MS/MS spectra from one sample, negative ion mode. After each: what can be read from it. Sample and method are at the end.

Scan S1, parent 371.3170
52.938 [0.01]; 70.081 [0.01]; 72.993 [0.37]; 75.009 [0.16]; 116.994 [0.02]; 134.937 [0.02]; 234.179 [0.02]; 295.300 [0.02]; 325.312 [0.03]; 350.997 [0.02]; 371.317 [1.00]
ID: The ion is C22H43O4-. Likely class: Fatty Acyls. Energy setting: 27.5.
Fragment ions: 371.317 = C22H43O4- precursor; 325.312 = C21H41O2- loss of CH2O2; 295.300 = C20H39O- loss of C2H4O3; 75.009 = C2H3O3-; 72.993 = C2HO3-

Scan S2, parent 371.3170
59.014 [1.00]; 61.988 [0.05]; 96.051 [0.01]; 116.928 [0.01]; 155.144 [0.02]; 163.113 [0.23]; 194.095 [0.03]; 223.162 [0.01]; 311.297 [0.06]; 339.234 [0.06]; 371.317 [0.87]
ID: The ion is C22H43O4-. Likely class: Fatty Acyls. Energy setting: 27.5.
Fragment ions: 371.317 = C22H43O4- precursor; 163.113 = C11H15O-; 59.014 = C2H3O2-

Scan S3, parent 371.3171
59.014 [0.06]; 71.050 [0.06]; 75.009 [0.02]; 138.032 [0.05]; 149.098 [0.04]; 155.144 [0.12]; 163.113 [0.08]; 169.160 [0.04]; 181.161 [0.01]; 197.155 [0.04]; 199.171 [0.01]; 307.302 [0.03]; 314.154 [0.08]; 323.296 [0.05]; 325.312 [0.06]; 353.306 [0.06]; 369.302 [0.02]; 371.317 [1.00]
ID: The ion is C22H43O4-. Likely class: Fatty Acyls. Energy setting: 27.5.
Fragment ions: 371.317 = C22H43O4- precursor; 353.306 = C22H41O3- loss of H2O; 325.312 = C21H41O2- loss of CH2O2; 323.296 = C21H39O2- loss of CH4O2; 199.171 = C12H23O2- loss of C10H20O2; 197.155 = C12H21O2- loss of C10H22O2; 169.160 = C11H21O-; 163.113 = C11H15O-; 155.144 = C10H19O-; 149.098 = C10H13O-; 75.009 = C2H3O3-; 71.050 = C4H7O-; 59.014 = C2H3O2-

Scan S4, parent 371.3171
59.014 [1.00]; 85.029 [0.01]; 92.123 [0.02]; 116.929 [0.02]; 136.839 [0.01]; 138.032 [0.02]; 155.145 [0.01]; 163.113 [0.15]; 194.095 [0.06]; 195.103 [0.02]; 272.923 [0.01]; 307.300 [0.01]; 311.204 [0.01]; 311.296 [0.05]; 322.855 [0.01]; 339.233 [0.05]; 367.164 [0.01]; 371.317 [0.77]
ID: The ion is C22H43O4-. Likely class: Fatty Acyls. Energy setting: 27.5.
Fragment ions: 371.317 = C22H43O4- precursor; 311.296 = C20H39O2- loss of C2H4O2; 163.113 = C11H15O-; 59.014 = C2H3O2-

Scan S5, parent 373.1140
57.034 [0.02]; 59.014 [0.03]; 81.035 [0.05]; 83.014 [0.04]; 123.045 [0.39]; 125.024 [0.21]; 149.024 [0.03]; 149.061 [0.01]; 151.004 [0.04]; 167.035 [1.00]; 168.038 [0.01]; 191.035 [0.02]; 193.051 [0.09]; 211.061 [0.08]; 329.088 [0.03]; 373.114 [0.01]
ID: Ion C16H21O10-, likely [M-H]- of C16H22O10; structure open. Likely class: Organooxygen compounds. Energy setting: 27.5.
Fragment ions: 373.114 = C16H21O10- precursor; 211.061 = C10H11O5- loss of C6H10O5; 193.051 = C10H9O4- loss of C6H12O6; 167.035 = C8H7O4-; 125.024 = C6H5O3-; 123.045 = C7H7O2-; 83.014 = C4H3O2-; 81.035 = C5H5O-

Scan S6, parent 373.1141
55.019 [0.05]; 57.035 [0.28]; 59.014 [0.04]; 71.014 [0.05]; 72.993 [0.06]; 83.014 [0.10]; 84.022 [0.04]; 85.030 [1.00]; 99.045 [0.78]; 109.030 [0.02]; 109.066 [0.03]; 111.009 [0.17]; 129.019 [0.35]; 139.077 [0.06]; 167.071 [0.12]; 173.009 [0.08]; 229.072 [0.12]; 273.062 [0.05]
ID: Ion C16H21O10-, likely [M-H]- of C16H22O10; structure open. Energy setting: 27.5.
Fragment ions: 273.062 = C11H13O8- loss of C5H8O2; 229.072 = C10H13O6- loss of C6H8O4; 173.009 = C6H5O6-; 167.071 = C9H11O3-; 139.077 = C8H11O2-; 129.019 = C5H5O4-; 111.009 = C5H3O3-; 99.045 = C5H7O2-; 85.030 = C4H5O2-; 83.014 = C4H3O2-; 72.993 = C2HO3-; 71.014 = C3H3O2-; 59.014 = C2H3O2-; 57.035 = C3H5O-; 55.019 = C3H3O-

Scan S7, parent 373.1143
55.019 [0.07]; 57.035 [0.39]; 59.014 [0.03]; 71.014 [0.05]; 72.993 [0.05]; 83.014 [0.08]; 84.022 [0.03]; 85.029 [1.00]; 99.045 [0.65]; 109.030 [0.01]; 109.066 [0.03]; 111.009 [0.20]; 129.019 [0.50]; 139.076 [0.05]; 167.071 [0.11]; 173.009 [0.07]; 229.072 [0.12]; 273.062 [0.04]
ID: Ion C16H21O10-, likely [M-H]- of C16H22O10; structure open. Energy setting: 27.5.
Fragment ions: 273.062 = C11H13O8- loss of C5H8O2; 229.072 = C10H13O6- loss of C6H8O4; 173.009 = C6H5O6-; 167.071 = C9H11O3-; 139.076 = C8H11O2-; 129.019 = C5H5O4-; 111.009 = C5H3O3-; 99.045 = C5H7O2-; 85.029 = C4H5O2-; 83.014 = C4H3O2-; 72.993 = C2HO3-; 71.014 = C3H3O2-; 57.035 = C3H5O-; 55.019 = C3H3O-

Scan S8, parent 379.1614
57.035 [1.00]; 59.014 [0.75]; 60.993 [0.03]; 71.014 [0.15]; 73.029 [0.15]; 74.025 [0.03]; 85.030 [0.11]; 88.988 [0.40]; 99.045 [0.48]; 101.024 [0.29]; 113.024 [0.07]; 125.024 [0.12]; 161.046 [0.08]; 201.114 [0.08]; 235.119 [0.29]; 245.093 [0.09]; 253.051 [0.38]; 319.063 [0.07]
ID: Ion C16H27O10-, likely [M-H]- of C16H28O10; structure open. Likely class: Saccharolipids. Energy setting: 27.5.
Structure candidates for C16H28O10 [M-H]-, most likely first: CCC(C)OC1OC(COC(=O)CC(C)(O)CC(=O)O)C(O)C(O)C1O (in silico), p=0.12; CC(C)COC1OC(COC(=O)CC(C)(O)CC(=O)O)C(O)C(O)C1O (in silico), p=0.05; something else, p=0.83
Fragment ions: 235.119 = C10H19O6- loss of C6H8O4; 201.114 = C10H17O4- loss of C6H10O6; 161.046 = C6H9O5-; 125.024 = C6H5O3-; 113.024 = C5H5O3-; 101.024 = C4H5O3-; 99.045 = C5H7O2-; 88.988 = C2HO4-; 85.030 = C4H5O2-; 73.029 = C3H5O2-; 71.014 = C3H3O2-; 59.014 = C2H3O2-; 57.035 = C3H5O-

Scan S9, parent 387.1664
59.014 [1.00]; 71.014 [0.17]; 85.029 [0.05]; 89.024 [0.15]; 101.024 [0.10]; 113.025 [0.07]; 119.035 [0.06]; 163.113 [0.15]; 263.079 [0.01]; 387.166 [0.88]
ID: Ion C18H27O9-, likely [M-H]- of C18H28O9; structure open. Energy setting: 27.5.
Structure candidates for C18H28O9 [M-H]-, most likely first: 12:4+3O fatty acyl hexoside, O=C(O)CC1CCC(=O)C1CC=CCCOC1OC(CO)C(O)C(O)C1O, p=0.30; CC=CC(CC1C(=O)CCC1CC(=O)O)OC1OC(CO)C(O)C(O)C1O, p=0.07; beta-Glucopyranosyl-11-hydroxyjasmonic acid, CC(C=CCC1C(=O)CCC1CC(=O)O)OC1OC(CO)C(O)C(O)C1O, p=0.05; O=C(O)CC1CCC(=O)C1CC=CCCOC1C(CO)OC(O)C(O)C1O, p=0.04; CCC=CCC1C(=O)CC(OC2OC(CO)C(O)C(O)C2O)C1CC(=O)O, p=0.04; something else, p=0.50
Fragment ions: 387.166 = C18H27O9- precursor; 163.113 = C11H15O-; 119.035 = C4H7O4-; 113.025 = C5H5O3-; 101.024 = C4H5O3-; 89.024 = C3H5O3-; 85.029 = C4H5O2-; 71.014 = C3H3O2-; 59.014 = C2H3O2-

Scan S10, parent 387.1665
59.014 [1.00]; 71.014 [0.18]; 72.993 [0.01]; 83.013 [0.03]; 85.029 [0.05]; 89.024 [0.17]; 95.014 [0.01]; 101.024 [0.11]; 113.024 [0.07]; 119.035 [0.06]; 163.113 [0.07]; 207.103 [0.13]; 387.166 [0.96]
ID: Ion C18H27O9-, likely [M-H]- of C18H28O9; structure open. Energy setting: 27.5.
Structure candidates for C18H28O9 [M-H]-, most likely first: 12:4+3O fatty acyl hexoside, O=C(O)CC1CCC(=O)C1CC=CCCOC1OC(CO)C(O)C(O)C1O, p=0.30; CC=CC(CC1C(=O)CCC1CC(=O)O)OC1OC(CO)C(O)C(O)C1O, p=0.07; beta-Glucopyranosyl-11-hydroxyjasmonic acid, CC(C=CCC1C(=O)CCC1CC(=O)O)OC1OC(CO)C(O)C(O)C1O, p=0.05; O=C(O)CC1CCC(=O)C1CC=CCCOC1C(CO)OC(O)C(O)C1O, p=0.04; CCC=CCC1C(=O)CC(OC2OC(CO)C(O)C(O)C2O)C1CC(=O)O, p=0.04; something else, p=0.50
Fragment ions: 387.166 = C18H27O9- precursor; 207.103 = C12H15O3- loss of C6H12O6; 163.113 = C11H15O-; 119.035 = C4H7O4-; 113.024 = C5H5O3-; 101.024 = C4H5O3-; 89.024 = C3H5O3-; 85.029 = C4H5O2-; 71.014 = C3H3O2-; 59.014 = C2H3O2-

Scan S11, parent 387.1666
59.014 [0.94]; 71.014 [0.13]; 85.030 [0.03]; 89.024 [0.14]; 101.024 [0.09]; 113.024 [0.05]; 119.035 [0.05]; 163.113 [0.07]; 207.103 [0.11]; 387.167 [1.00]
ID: Ion C18H27O9-, likely [M-H]- of C18H28O9; structure open. Energy setting: 27.5.
Structure candidates for C18H28O9 [M-H]-, most likely first: 12:4+3O fatty acyl hexoside, O=C(O)CC1CCC(=O)C1CC=CCCOC1OC(CO)C(O)C(O)C1O, p=0.30; CC=CC(CC1C(=O)CCC1CC(=O)O)OC1OC(CO)C(O)C(O)C1O, p=0.07; beta-Glucopyranosyl-11-hydroxyjasmonic acid, CC(C=CCC1C(=O)CCC1CC(=O)O)OC1OC(CO)C(O)C(O)C1O, p=0.05; O=C(O)CC1CCC(=O)C1CC=CCCOC1C(CO)OC(O)C(O)C1O, p=0.04; CCC=CCC1C(=O)CC(OC2OC(CO)C(O)C(O)C2O)C1CC(=O)O, p=0.04; something else, p=0.50
Fragment ions: 387.167 = C18H27O9- precursor; 207.103 = C12H15O3- loss of C6H12O6; 163.113 = C11H15O-; 119.035 = C4H7O4-; 113.024 = C5H5O3-; 101.024 = C4H5O3-; 89.024 = C3H5O3-; 71.014 = C3H3O2-; 59.014 = C2H3O2-

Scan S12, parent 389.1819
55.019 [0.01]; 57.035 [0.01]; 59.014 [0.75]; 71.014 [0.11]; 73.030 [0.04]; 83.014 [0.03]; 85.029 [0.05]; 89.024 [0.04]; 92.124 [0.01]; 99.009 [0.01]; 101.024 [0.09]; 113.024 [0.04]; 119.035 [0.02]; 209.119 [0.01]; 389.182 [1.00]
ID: The ion is C18H29O9-. Likely class: Prenol lipids. Energy setting: 27.5.
Fragment ions: 389.182 = C18H29O9- precursor; 113.024 = C5H5O3-; 101.024 = C4H5O3-; 89.024 = C3H5O3-; 85.029 = C4H5O2-; 73.030 = C3H5O2-; 71.014 = C3H3O2-; 59.014 = C2H3O2-

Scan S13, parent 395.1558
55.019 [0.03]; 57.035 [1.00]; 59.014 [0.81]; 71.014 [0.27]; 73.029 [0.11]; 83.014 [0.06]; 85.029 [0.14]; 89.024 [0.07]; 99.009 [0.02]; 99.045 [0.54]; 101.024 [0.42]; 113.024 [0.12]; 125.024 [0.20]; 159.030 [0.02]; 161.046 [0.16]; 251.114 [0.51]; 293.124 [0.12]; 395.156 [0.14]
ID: The ion is C16H27O11-. Energy setting: 27.5.
Fragment ions: 395.156 = C16H27O11- precursor; 293.124 = C12H21O8- loss of C4H6O3; 251.114 = C10H19O7- loss of C6H8O4; 161.046 = C6H9O5-; 125.024 = C6H5O3-; 113.024 = C5H5O3-; 101.024 = C4H5O3-; 99.045 = C5H7O2-; 89.024 = C3H5O3-; 85.029 = C4H5O2-; 83.014 = C4H3O2-; 73.029 = C3H5O2-; 71.014 = C3H3O2-; 59.014 = C2H3O2-; 57.035 = C3H5O-

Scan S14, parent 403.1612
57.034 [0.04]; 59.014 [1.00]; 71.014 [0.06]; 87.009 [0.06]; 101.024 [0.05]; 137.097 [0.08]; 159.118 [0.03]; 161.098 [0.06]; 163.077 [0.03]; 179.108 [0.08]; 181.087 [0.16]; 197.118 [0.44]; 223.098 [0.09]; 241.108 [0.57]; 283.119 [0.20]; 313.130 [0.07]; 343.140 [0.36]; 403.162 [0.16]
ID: The ion is C18H27O10-. Energy setting: 27.5.
Fragment ions: 403.162 = C18H27O10- precursor; 343.140 = C16H23O8- loss of C2H4O2; 313.130 = C15H21O7- loss of C3H6O3; 283.119 = C14H19O6- loss of C4H8O4; 241.108 = C12H17O5- loss of C6H10O5; 223.098 = C12H15O4- loss of C6H12O6; 197.118 = C11H17O3-; 181.087 = C10H13O3-; 179.108 = C11H15O2-; 161.098 = C11H13O-; 137.097 = C9H13O-; 101.024 = C4H5O3-; 87.009 = C3H3O3-; 71.014 = C3H3O2-; 59.014 = C2H3O2-

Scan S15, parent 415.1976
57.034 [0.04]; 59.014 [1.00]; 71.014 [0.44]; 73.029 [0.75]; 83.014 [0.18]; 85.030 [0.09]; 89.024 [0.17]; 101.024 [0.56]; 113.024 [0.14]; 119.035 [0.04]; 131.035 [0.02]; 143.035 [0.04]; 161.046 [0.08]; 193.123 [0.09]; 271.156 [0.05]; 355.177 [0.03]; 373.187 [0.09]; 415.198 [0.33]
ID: The ion is C20H31O9-. Energy setting: 27.5.
Fragment ions: 415.198 = C20H31O9- precursor; 373.187 = C18H29O8- loss of C2H2O; 271.156 = C14H23O5- loss of C6H8O4; 193.123 = C12H17O2-; 161.046 = C6H9O5-; 119.035 = C4H7O4-; 113.024 = C5H5O3-; 101.024 = C4H5O3-; 89.024 = C3H5O3-; 85.030 = C4H5O2-; 83.014 = C4H3O2-; 73.029 = C3H5O2-; 71.014 = C3H3O2-; 59.014 = C2H3O2-

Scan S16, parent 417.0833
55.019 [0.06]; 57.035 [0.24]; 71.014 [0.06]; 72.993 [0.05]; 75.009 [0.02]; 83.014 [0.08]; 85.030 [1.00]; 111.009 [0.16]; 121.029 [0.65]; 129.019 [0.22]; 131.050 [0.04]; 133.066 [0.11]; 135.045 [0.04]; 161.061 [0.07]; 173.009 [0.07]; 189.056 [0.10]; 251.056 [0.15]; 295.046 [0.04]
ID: Ion C20H17O10-, likely [M-H]- of C20H18O10; structure open. Energy setting: 27.5.
Fragment ions: 251.056 = C12H11O6- loss of C8H6O4; 189.056 = C11H9O3-; 173.009 = C6H5O6-; 161.061 = C10H9O2-; 133.066 = C9H9O-; 129.019 = C5H5O4-; 121.029 = C7H5O2-; 111.009 = C5H3O3-; 85.030 = C4H5O2-; 83.014 = C4H3O2-; 72.993 = C2HO3-; 71.014 = C3H3O2-; 57.035 = C3H5O-; 55.019 = C3H3O-

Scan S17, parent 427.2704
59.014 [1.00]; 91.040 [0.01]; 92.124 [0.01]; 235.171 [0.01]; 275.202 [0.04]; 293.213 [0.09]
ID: The ion is C23H39O7-. Energy setting: 27.5.
Fragment ions: 293.213 = C18H29O3- loss of C5H10O4; 59.014 = C2H3O2-

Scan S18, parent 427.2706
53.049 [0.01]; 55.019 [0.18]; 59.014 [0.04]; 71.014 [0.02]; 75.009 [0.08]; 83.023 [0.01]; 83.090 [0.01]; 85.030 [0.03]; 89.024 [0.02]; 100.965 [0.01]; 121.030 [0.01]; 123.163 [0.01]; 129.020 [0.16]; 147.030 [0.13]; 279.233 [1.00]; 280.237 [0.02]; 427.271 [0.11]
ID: The ion is C23H39O7-. Likely class: Fatty Acyls. Energy setting: 27.5.
Fragment ions: 427.271 = C23H39O7- precursor; 279.233 = C18H31O2- loss of C5H8O5; 147.030 = C5H7O5-; 129.020 = C5H5O4-; 75.009 = C2H3O3-; 55.019 = C3H3O-

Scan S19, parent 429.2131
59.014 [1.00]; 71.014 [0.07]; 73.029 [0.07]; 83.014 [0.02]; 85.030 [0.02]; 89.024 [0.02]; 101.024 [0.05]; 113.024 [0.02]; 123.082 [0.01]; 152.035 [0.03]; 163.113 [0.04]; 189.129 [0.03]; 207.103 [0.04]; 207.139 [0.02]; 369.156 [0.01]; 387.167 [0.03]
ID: The ion is C21H33O9-. Energy setting: 27.5.
Fragment ions: 163.113 = C11H15O-; 101.024 = C4H5O3-; 73.029 = C3H5O2-; 71.014 = C3H3O2-; 59.014 = C2H3O2-

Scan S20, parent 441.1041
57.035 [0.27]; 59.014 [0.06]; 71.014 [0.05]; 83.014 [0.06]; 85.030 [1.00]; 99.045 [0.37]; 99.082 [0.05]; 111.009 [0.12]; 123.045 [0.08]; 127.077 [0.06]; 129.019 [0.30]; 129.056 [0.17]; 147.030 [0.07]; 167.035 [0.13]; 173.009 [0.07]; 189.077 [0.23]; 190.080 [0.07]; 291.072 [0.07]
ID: Ion C19H21O12-, likely [M-H]- of C19H22O12; structure open. Energy setting: 27.5.
Fragment ions: 291.072 = C11H15O9- loss of C8H6O3; 189.077 = C8H13O5-; 173.009 = C6H5O6-; 167.035 = C8H7O4-; 147.030 = C5H7O5-; 129.056 = C6H9O3-; 129.019 = C5H5O4-; 127.077 = C7H11O2-; 123.045 = C7H7O2-; 111.009 = C5H3O3-; 99.082 = C6H11O-; 99.045 = C5H7O2-; 85.030 = C4H5O2-; 83.014 = C4H3O2-; 71.014 = C3H3O2-; 59.014 = C2H3O2-; 57.035 = C3H5O-

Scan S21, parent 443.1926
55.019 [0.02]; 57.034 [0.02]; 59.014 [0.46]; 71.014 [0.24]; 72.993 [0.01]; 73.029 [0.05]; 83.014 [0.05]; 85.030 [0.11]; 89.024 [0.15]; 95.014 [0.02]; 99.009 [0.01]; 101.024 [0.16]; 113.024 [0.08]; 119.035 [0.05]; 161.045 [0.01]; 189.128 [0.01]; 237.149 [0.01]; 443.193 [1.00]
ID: Ion C21H31O10-, likely [M-H]- of C21H32O10; structure open. Likely class: Prenol lipids. Energy setting: 27.5.
Structure candidates for C21H32O10 [M-H]-, most likely first: dihydrophaseic acid 4-O-glucoside, CC(C=CC1(O)C2(C)COC1(C)CC(OC1OC(CO)C(O)C(O)C1O)C2)=CC(=O)O, p=0.16; something else, p=0.84
Fragment ions: 443.193 = C21H31O10- precursor; 119.035 = C4H7O4-; 113.024 = C5H5O3-; 101.024 = C4H5O3-; 95.014 = C5H3O2-; 89.024 = C3H5O3-; 85.030 = C4H5O2-; 83.014 = C4H3O2-; 73.029 = C3H5O2-; 71.014 = C3H3O2-; 59.014 = C2H3O2-; 57.034 = C3H5O-; 55.019 = C3H3O-

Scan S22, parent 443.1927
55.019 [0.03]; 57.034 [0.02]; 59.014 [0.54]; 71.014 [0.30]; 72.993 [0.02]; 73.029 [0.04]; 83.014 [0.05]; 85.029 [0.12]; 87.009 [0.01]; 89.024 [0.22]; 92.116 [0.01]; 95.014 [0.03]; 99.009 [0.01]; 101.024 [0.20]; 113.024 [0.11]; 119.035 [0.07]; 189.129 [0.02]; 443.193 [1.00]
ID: Ion C21H31O10-, likely [M-H]- of C21H32O10; structure open. Energy setting: 27.5.
Structure candidates for C21H32O10 [M-H]-, most likely first: dihydrophaseic acid 4-O-glucoside, CC(C=CC1(O)C2(C)COC1(C)CC(OC1OC(CO)C(O)C(O)C1O)C2)=CC(=O)O, p=0.16; something else, p=0.84
Fragment ions: 443.193 = C21H31O10- precursor; 189.129 = C13H17O-; 119.035 = C4H7O4-; 113.024 = C5H5O3-; 101.024 = C4H5O3-; 95.014 = C5H3O2-; 89.024 = C3H5O3-; 85.029 = C4H5O2-; 83.014 = C4H3O2-; 73.029 = C3H5O2-; 72.993 = C2HO3-; 71.014 = C3H3O2-; 59.014 = C2H3O2-; 57.034 = C3H5O-; 55.019 = C3H3O-

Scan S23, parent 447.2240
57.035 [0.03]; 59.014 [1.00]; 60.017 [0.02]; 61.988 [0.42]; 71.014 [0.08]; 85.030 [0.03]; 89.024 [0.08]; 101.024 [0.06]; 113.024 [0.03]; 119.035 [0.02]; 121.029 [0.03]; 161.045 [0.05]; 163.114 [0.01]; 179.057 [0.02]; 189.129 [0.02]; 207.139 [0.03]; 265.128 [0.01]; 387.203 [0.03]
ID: The ion is C21H35O10-. Energy setting: 27.5.
Fragment ions: 161.045 = C6H9O5-; 101.024 = C4H5O3-; 89.024 = C3H5O3-; 71.014 = C3H3O2-; 59.014 = C2H3O2-

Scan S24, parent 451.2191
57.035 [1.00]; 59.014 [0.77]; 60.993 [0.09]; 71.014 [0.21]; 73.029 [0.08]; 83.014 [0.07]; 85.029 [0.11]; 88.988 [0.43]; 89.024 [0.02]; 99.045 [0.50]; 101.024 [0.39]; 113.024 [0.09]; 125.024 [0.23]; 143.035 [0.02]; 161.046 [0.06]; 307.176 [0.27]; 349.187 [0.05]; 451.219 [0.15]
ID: Ion C20H35O11-, likely [M-H]- of C20H36O11; structure open. Likely class: Saccharolipids. Energy setting: 27.5.
Fragment ions: 451.219 = C20H35O11- precursor; 349.187 = C16H29O8- loss of C4H6O3; 307.176 = C14H27O7- loss of C6H8O4; 161.046 = C6H9O5-; 125.024 = C6H5O3-; 113.024 = C5H5O3-; 101.024 = C4H5O3-; 99.045 = C5H7O2-; 88.988 = C2HO4-; 85.029 = C4H5O2-; 83.014 = C4H3O2-; 73.029 = C3H5O2-; 71.014 = C3H3O2-; 60.993 = CHO3-; 59.014 = C2H3O2-; 57.035 = C3H5O-

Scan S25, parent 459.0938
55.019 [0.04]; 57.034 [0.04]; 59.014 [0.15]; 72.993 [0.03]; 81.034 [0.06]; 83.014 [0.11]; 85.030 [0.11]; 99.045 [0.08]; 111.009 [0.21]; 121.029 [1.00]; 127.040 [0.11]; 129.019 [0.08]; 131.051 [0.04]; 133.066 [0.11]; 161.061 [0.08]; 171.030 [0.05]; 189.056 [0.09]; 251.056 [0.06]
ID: Tentative composition C22H19O11-. Energy setting: 27.5.
Fragment ions: 251.056 = C12H11O6-; 189.056 = C11H9O3-; 171.030 = C7H7O5-; 161.061 = C10H9O2-; 133.066 = C9H9O-; 129.019 = C5H5O4-; 127.040 = C6H7O3-; 121.029 = C7H5O2-; 111.009 = C5H3O3-; 99.045 = C5H7O2-; 85.030 = C4H5O2-; 83.014 = C4H3O2-; 81.034 = C5H5O-; 59.014 = C2H3O2-; 57.034 = C3H5O-

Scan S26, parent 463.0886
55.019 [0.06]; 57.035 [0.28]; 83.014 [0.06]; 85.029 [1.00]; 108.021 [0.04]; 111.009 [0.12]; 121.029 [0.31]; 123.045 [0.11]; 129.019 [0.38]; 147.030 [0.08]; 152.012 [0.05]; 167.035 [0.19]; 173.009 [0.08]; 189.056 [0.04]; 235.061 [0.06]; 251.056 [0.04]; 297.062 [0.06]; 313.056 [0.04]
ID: Ion C21H19O12-, likely [M-H]- of C21H20O12; structure open. Energy setting: 27.5.
Fragment ions: 297.062 = C13H13O8- loss of C8H6O4; 251.056 = C12H11O6-; 235.061 = C12H11O5-; 173.009 = C6H5O6-; 167.035 = C8H7O4-; 147.030 = C5H7O5-; 129.019 = C5H5O4-; 123.045 = C7H7O2-; 121.029 = C7H5O2-; 111.009 = C5H3O3-; 85.029 = C4H5O2-; 83.014 = C4H3O2-; 57.035 = C3H5O-; 55.019 = C3H3O-

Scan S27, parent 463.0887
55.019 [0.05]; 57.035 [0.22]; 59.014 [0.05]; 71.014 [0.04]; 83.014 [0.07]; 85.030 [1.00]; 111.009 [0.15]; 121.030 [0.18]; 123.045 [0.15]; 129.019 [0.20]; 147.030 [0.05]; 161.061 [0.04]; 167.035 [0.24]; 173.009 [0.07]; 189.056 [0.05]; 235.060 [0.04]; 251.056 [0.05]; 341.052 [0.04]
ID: Ion C21H19O12-, likely [M-H]- of C21H20O12; structure open. Energy setting: 27.5.
Fragment ions: 341.052 = C14H13O10- loss of C7H6O2; 251.056 = C12H11O6-; 235.060 = C12H11O5-; 189.056 = C11H9O3-; 173.009 = C6H5O6-; 167.035 = C8H7O4-; 161.061 = C10H9O2-; 147.030 = C5H7O5-; 129.019 = C5H5O4-; 123.045 = C7H7O2-; 121.030 = C7H5O2-; 111.009 = C5H3O3-; 85.030 = C4H5O2-; 83.014 = C4H3O2-; 71.014 = C3H3O2-; 59.014 = C2H3O2-; 57.035 = C3H5O-; 55.019 = C3H3O-

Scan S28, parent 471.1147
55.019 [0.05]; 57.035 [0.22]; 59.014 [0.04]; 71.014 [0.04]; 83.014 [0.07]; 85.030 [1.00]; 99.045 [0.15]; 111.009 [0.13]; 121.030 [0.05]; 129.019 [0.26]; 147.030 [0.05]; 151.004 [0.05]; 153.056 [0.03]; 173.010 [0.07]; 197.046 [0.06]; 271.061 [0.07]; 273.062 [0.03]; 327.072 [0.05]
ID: Ion C20H23O13-, likely [M-H]- of C20H24O13; structure open. Energy setting: 27.5.
Fragment ions: 327.072 = C14H15O9- loss of C6H8O4; 271.061 = C15H11O5-; 197.046 = C9H9O5-; 173.010 = C6H5O6-; 147.030 = C5H7O5-; 129.019 = C5H5O4-; 121.030 = C7H5O2-; 111.009 = C5H3O3-; 99.045 = C5H7O2-; 85.030 = C4H5O2-; 83.014 = C4H3O2-; 57.035 = C3H5O-; 55.019 = C3H3O-

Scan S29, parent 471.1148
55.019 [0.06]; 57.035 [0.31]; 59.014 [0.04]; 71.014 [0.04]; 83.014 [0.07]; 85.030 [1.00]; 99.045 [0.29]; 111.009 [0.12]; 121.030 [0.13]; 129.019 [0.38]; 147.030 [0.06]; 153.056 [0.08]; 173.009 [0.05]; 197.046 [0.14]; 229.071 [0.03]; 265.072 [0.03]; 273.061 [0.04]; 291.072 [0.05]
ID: Ion C20H23O13-, likely [M-H]- of C20H24O13; structure open. Energy setting: 27.5.
Fragment ions: 291.072 = C11H15O9- loss of C9H8O4; 197.046 = C9H9O5-; 173.009 = C6H5O6-; 153.056 = C8H9O3-; 147.030 = C5H7O5-; 129.019 = C5H5O4-; 121.030 = C7H5O2-; 111.009 = C5H3O3-; 99.045 = C5H7O2-; 85.030 = C4H5O2-; 83.014 = C4H3O2-; 57.035 = C3H5O-; 55.019 = C3H3O-

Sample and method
Source given for the study: Glycine max
Acquired on: Q Exactive
Study: Reference metabolome of Glycine max, several tissues, redundant spectra removed
